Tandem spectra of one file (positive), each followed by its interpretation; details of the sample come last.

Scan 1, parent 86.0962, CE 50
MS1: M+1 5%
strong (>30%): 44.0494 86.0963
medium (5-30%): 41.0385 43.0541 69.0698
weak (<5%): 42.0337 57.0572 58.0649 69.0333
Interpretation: The ion is C5H12N+. May be an in-source fragment. Estimated probability 1.00. RT 62 s.
Peak assignments: m/z 41.0385 C3H5+; m/z 42.0337 C2H4N+; m/z 43.0541 C3H7+; m/z 44.0494 C2H6N+; m/z 69.0698 C5H9+; m/z 86.0963 C5H12N+ precursor

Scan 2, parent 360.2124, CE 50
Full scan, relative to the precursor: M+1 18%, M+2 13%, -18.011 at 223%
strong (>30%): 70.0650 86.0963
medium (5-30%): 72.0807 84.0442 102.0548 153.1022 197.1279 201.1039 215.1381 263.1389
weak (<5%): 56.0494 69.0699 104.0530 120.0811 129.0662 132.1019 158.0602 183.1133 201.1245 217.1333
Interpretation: Ion C16H30N3O6+, likely [M+H]+ of C16H29N3O6; structure open. Estimated probability 0.93. RT 63 s.
Peak assignments: m/z 70.0650 C4H8N+; m/z 72.0807 C4H10N+; m/z 84.0442 C4H6NO+; m/z 86.0963 C5H12N+; m/z 102.0548 C4H8NO2+; m/z 153.1022 C8H13N2O+; m/z 197.1279 C10H17N2O2+; m/z 215.1381 C10H19N2O3+; m/z 263.1389 C14H19N2O3+

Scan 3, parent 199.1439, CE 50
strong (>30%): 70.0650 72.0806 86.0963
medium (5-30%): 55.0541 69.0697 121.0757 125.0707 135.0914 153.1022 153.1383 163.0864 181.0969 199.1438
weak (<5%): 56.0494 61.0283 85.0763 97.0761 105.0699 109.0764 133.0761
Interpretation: The ion is C10H19N2O2+. Estimated probability 1.00. RT 63 s.
Peak assignments: m/z 55.0541 C4H7+; m/z 56.0494 C3H6N+; m/z 69.0697 C5H9+; m/z 70.0650 C4H8N+; m/z 72.0806 C4H10N+; m/z 86.0963 C5H12N+; m/z 97.0761 C5H9N2+; m/z 121.0757 C7H9N2+; m/z 125.0707 C6H9N2O+; m/z 133.0761 C8H9N2+; m/z 135.0914 C8H11N2+; m/z 153.1022 C8H13N2O+; m/z 153.1383 C9H17N2+; m/z 199.1438 C10H19N2O2+ precursor
Chance of each structure for C10H18N2O2 [M+H]+: 3,6-Diisopropylpiperazine-2,5-dione, CC(C)C1NC(=O)C(C(C)C)NC1=O: 0.22; 3-propan-2-yl-6-propylpiperazine-2,5-dione, CCCC1NC(=O)C(C(C)C)NC1=O: 0.14; other: 0.64

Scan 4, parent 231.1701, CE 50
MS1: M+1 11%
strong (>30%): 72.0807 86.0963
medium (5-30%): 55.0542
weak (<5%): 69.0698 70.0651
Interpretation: C11H22N2O3, seen as [M+H]+. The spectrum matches ValylIsoleucine, CCC(C)C(NC(=O)C(N)C(C)C)C(=O)O (MSI level 2). No standard was run, so an isomer is possible. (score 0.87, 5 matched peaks). RT 63 s.
Peak assignments: m/z 55.0542 C4H7+; m/z 70.0651 C4H8N+; m/z 72.0807 C4H10N+; m/z 86.0963 C5H12N+

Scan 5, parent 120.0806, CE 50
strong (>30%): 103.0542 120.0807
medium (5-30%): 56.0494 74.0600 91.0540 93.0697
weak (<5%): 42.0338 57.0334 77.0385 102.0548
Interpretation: The ion is C8H10N+. May be an in-source fragment. Estimated probability 1.00. RT 66 s.
Peak assignments: m/z 56.0494 C3H6N+; m/z 77.0385 C6H5+; m/z 91.0540 C7H7+; m/z 93.0697 C7H9+; m/z 103.0542 C8H7+; m/z 120.0807 C8H10N+ precursor

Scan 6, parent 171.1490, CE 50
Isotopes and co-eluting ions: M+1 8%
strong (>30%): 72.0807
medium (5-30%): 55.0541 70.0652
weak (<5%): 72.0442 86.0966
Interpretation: The ion is C9H19N2O+. Class: Carboxylic acids and derivatives. Estimated probability 1.00. RT 67 s.
Peak assignments: m/z 55.0541 C4H7+; m/z 70.0652 C4H8N+; m/z 72.0807 C4H10N+

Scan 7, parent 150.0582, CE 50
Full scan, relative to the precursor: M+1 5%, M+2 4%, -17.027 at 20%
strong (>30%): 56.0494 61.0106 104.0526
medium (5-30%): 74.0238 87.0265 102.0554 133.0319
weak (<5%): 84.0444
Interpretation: Methionine, C5H11NO2S, [M+H]+, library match (level 2). SMILES CSCCC(N)C(=O)O. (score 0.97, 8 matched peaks). RT 69 s.
Peak assignments: m/z 56.0494 C3H6N+; m/z 61.0106 C2H5S+; m/z 74.0238 C2H4NO2+; m/z 84.0444 C4H6NO+; m/z 87.0265 C4H7S+; m/z 102.0554 C4H8NO2+; m/z 104.0526 C4H10NS+; m/z 133.0319 C5H9O2S+

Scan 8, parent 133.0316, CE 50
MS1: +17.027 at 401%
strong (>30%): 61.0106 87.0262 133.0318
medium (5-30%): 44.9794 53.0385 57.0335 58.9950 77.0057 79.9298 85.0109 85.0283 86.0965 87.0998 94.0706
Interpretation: The ion is C5H9O2S+. Estimated probability 1.00. RT 74 s.
Peak assignments: m/z 44.9794 CHS+; m/z 53.0385 C4H5+; m/z 57.0335 C3H5O+; m/z 58.9950 C2H3S+; m/z 61.0106 C2H5S+; m/z 77.0057 C2H5OS+; m/z 85.0109 C4H5S+; m/z 85.0283 C4H5O2+; m/z 87.0262 C4H7S+; m/z 133.0318 C5H9O2S+ precursor

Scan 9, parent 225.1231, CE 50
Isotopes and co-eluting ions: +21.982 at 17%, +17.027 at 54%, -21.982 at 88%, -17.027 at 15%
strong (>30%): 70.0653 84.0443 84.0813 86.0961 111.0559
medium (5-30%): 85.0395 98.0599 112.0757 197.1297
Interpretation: The ion is C11H17N2O3+. Estimated probability 1.00. RT 74 s.
Peak assignments: m/z 70.0653 C4H8N+; m/z 84.0443 C4H6NO+; m/z 84.0813 C5H10N+; m/z 85.0395 C3H5N2O+; m/z 86.0961 C5H12N+; m/z 98.0599 C5H8NO+; m/z 111.0559 C5H7N2O+; m/z 112.0757 C6H10NO+

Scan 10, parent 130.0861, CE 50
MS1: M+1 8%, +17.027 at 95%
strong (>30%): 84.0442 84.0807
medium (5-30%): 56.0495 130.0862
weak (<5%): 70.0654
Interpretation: Ion C6H12NO2+, likely [M+H]+ of C6H11NO2; structure open. Estimated probability 0.99. RT 77 s.
Peak assignments: m/z 56.0495 C3H6N+; m/z 84.0442 C4H6NO+; m/z 84.0807 C5H10N+; m/z 130.0862 C6H12NO2+ precursor
Chance of each structure for C6H11NO2 [M+H]+: Pipecolic acid, O=C(O)C1CCCCN1: 0.35; other: 0.65

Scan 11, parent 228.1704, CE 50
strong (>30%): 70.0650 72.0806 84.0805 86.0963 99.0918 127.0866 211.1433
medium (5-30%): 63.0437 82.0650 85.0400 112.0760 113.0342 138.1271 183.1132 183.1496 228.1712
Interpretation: The ion is C11H22N3O2+. Estimated probability 0.99. RT 78 s.
Peak assignments: m/z 63.0437 C2H7O2+; m/z 70.0650 C4H8N+; m/z 72.0806 C4H10N+; m/z 82.0650 C5H8N+; m/z 84.0805 C5H10N+; m/z 85.0400 C3H5N2O+; m/z 86.0963 C5H12N+; m/z 99.0918 C5H11N2+; m/z 112.0760 C6H10NO+; m/z 113.0342 C4H5N2O2+; m/z 127.0866 C6H11N2O+; m/z 138.1271 C9H16N+; m/z 183.1132 C9H15N2O2+; m/z 183.1496 C10H19N2O+; m/z 211.1433 C11H19N2O2+; m/z 228.1712 C11H22N3O2+ precursor
Chance of each structure for C11H21N3O2 [M+H]+: CC(C)CC1NC(=O)C(CCCN)NC1=O (in silico): 0.07; 3-(4-aminobutyl)-6-propan-2-ylpiperazine-2,5-dione, CC(C)C1NC(=O)C(CCCCN)NC1=O (in silico): 0.04; other: 0.89

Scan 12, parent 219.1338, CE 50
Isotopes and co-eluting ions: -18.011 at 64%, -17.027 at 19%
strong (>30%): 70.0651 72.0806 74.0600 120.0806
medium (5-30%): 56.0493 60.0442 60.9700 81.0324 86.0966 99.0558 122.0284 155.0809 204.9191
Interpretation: Ion C9H19N2O4+, likely [M+H]+ of C9H18N2O4; structure open. Estimated probability 0.98. RT 79 s.
Peak assignments: m/z 56.0493 C3H6N+; m/z 60.0442 C2H6NO+; m/z 70.0651 C4H8N+; m/z 72.0806 C4H10N+; m/z 74.0600 C3H8NO+; m/z 81.0324 C5H5O+; m/z 86.0966 C5H12N+; m/z 99.0558 C4H7N2O+; m/z 120.0806 C8H10N+; m/z 155.0809 C7H11N2O2+

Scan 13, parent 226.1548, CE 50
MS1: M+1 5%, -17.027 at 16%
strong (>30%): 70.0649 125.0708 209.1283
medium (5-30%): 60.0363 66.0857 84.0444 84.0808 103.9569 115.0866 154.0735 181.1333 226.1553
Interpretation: Ion C11H20N3O2+, likely [M+H]+ of C11H19N3O2; structure open. Estimated probability 0.81. RT 80 s.
Peak assignments: m/z 70.0649 C4H8N+; m/z 84.0444 C4H6NO+; m/z 84.0808 C5H10N+; m/z 115.0866 C5H11N2O+; m/z 125.0708 C6H9N2O+; m/z 154.0735 C7H10N2O2+•; m/z 181.1333 C10H17N2O+; m/z 209.1283 C11H17N2O2+; m/z 226.1553 C11H20N3O2+ precursor
Chance of each structure for C11H19N3O2 [M+H]+: NCCCCC1NC(=O)C2CCCN2C1=O: 0.30; other: 0.70

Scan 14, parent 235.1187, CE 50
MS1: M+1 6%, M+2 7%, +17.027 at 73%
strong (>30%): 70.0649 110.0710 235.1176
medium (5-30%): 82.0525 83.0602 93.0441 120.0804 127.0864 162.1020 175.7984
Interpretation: Cyclo(his-pro), C11H14N4O2, [M+H]+, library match (level 2). SMILES O=C1NC(Cc2cnc[nH]2)C(=O)N2CCCC12. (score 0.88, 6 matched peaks). RT 80 s.
Peak assignments: m/z 70.0649 C4H8N+ pyrrolinium (proline/pyrrolidine immonium); m/z 83.0602 C4H7N2+ (piece *Cc1cnc[nH]1); m/z 93.0441 C5H5N2+; m/z 110.0710 C5H8N3+ histidine immonium; m/z 162.1020 C9H12N3+; m/z 235.1176 C11H15N4O2+ precursor

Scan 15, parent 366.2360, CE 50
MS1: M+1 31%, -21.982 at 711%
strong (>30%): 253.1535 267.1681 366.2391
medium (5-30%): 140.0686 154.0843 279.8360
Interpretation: Unassigned. RT 83 s.

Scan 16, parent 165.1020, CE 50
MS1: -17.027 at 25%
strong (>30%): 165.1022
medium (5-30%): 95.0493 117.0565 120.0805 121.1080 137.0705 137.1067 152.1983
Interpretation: Ion C9H13N2O+, likely [M+H]+ of C9H12N2O; structure open. Estimated probability 0.95. RT 84 s.
Peak assignments: m/z 95.0493 C6H7O+; m/z 117.0565 C8H7N+•; m/z 120.0805 C8H10N+; m/z 137.0705 C7H9N2O+; m/z 137.1067 C8H13N2+; m/z 165.1022 C9H13N2O+ precursor
Chance of each structure for C9H12N2O [M+H]+: NC(=O)C(N)Cc1ccccc1: 0.43; other: 0.57

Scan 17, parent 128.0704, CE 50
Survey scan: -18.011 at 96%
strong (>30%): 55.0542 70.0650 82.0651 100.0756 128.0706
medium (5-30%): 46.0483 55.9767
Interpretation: The ion is C6H10NO2+. Estimated probability 0.99. RT 85 s.
Peak assignments: m/z 55.0542 C4H7+; m/z 70.0650 C4H8N+; m/z 82.0651 C5H8N+; m/z 100.0756 C5H10NO+; m/z 128.0706 C6H10NO2+ precursor
Chance of each structure for C6H9NO2 [M+H]+: 5,6,7,7a-tetrahydro-3H-pyrrolo[1,2-c][1,3]oxazol-1-one, O=C1OCN2CCCC12: 0.21; other: 0.79

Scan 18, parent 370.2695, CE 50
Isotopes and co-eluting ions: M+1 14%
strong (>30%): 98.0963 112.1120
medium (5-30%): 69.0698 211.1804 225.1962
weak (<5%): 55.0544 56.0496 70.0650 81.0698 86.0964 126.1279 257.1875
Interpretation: Ion C19H36N3O4+, likely [M+H]+ of C19H35N3O4; structure open. Estimated probability 0.89. RT 86 s.
Peak assignments: m/z 69.0698 C5H9+; m/z 70.0650 C4H8N+; m/z 86.0964 C5H12N+; m/z 98.0963 C6H12N+; m/z 112.1120 C7H14N+; m/z 126.1279 C8H16N+; m/z 211.1804 C12H23N2O+; m/z 225.1962 C13H25N2O+

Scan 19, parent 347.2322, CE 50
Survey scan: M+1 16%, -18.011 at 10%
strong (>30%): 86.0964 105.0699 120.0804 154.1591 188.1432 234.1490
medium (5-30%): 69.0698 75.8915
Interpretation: The ion is C20H31N2O3+. Estimated probability 0.96. RT 86 s.
Peak assignments: m/z 69.0698 C5H9+; m/z 86.0964 C5H12N+; m/z 105.0699 C8H9+; m/z 120.0804 C8H10N+; m/z 154.1591 C10H20N+; m/z 188.1432 C13H18N+; m/z 234.1490 C14H20NO2+

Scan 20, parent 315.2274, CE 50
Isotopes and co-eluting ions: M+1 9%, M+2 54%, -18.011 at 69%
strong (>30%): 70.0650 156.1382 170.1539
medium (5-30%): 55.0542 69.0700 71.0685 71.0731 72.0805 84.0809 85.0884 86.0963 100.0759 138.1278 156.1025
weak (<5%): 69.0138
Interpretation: Ion C16H31N2O4+, likely [M+H]+ of C16H30N2O4; structure open. Estimated probability 0.96. RT 87 s.
Peak assignments: m/z 55.0542 C4H7+; m/z 69.0700 C5H9+; m/z 70.0650 C4H8N+; m/z 72.0805 C4H10N+; m/z 84.0809 C5H10N+; m/z 86.0963 C5H12N+; m/z 100.0759 C5H10NO+; m/z 138.1278 C9H16N+; m/z 156.1025 C8H14NO2+; m/z 156.1382 C9H18NO+; m/z 170.1539 C10H20NO+

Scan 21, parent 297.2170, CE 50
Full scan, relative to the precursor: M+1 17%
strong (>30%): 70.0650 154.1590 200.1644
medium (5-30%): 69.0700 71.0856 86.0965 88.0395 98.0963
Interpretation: The ion is C16H29N2O3+. Estimated probability 0.97. RT 87 s.
Peak assignments: m/z 69.0700 C5H9+; m/z 70.0650 C4H8N+; m/z 71.0856 C5H11+; m/z 86.0965 C5H12N+; m/z 88.0395 C3H6NO2+; m/z 98.0963 C6H12N+; m/z 154.1590 C10H20N+; m/z 200.1644 C11H22NO2+

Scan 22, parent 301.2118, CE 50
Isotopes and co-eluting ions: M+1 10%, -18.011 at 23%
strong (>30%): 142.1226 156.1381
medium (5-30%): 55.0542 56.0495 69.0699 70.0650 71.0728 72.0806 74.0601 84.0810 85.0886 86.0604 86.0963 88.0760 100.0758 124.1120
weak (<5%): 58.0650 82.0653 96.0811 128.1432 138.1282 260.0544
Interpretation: Ion C15H29N2O4+, likely [M+H]+ of C15H28N2O4; structure open. Class: Carboxylic acids and derivatives. Estimated probability 0.98. RT 88 s.
Peak assignments: m/z 55.0542 C4H7+; m/z 56.0495 C3H6N+; m/z 58.0650 C3H8N+; m/z 69.0699 C5H9+; m/z 70.0650 C4H8N+; m/z 72.0806 C4H10N+; m/z 74.0601 C3H8NO+; m/z 82.0653 C5H8N+; m/z 84.0810 C5H10N+; m/z 86.0604 C4H8NO+; m/z 86.0963 C5H12N+; m/z 88.0760 C4H10NO+; m/z 100.0758 C5H10NO+; m/z 124.1120 C8H14N+; m/z 138.1282 C9H16N+; m/z 142.1226 C8H16NO+; m/z 156.1381 C9H18NO+

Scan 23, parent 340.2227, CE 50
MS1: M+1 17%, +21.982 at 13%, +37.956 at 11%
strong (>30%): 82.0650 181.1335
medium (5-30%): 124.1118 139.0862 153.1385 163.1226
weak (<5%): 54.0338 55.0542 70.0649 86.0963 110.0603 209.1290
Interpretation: Ion formula probably C17H30N3O4+. Class: Carboxylic acids and derivatives. Estimated probability 0.73. RT 88 s.
Peak assignments: m/z 82.0650 C5H8N+; m/z 124.1118 C8H14N+; m/z 139.0862 C7H11N2O+; m/z 153.1385 C9H17N2+; m/z 163.1226 C10H15N2+; m/z 181.1335 C10H17N2O+; m/z 209.1290 C11H17N2O2+

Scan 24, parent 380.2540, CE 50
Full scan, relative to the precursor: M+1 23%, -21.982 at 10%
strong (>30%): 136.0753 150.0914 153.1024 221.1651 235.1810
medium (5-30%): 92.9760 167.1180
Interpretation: Ion formula probably C20H34N3O4+. Estimated probability 0.68. RT 88 s.
Peak assignments: m/z 136.0753 C8H10NO+; m/z 150.0914 C9H12NO+; m/z 153.1024 C8H13N2O+; m/z 167.1180 C9H15N2O+; m/z 221.1651 C13H21N2O+; m/z 235.1810 C14H23N2O+

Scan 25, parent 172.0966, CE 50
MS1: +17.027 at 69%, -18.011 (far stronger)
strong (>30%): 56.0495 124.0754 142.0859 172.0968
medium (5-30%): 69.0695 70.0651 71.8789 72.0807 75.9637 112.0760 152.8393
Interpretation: The ion is C8H14NO3+. Estimated probability 1.00. RT 89 s.
Peak assignments: m/z 56.0495 C3H6N+; m/z 69.0695 C5H9+; m/z 70.0651 C4H8N+; m/z 72.0807 C4H10N+; m/z 112.0760 C6H10NO+; m/z 124.0754 C7H10NO+; m/z 142.0859 C7H12NO2+; m/z 172.0968 C8H14NO3+ precursor

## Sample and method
Sample origin: Escherichia coli
MS platform: Thermo Orbitrap Exploris 240
Treatment: untreated growth control
Time: 4 h
Material: culture supernatant
Strain: clinical isolate
Project: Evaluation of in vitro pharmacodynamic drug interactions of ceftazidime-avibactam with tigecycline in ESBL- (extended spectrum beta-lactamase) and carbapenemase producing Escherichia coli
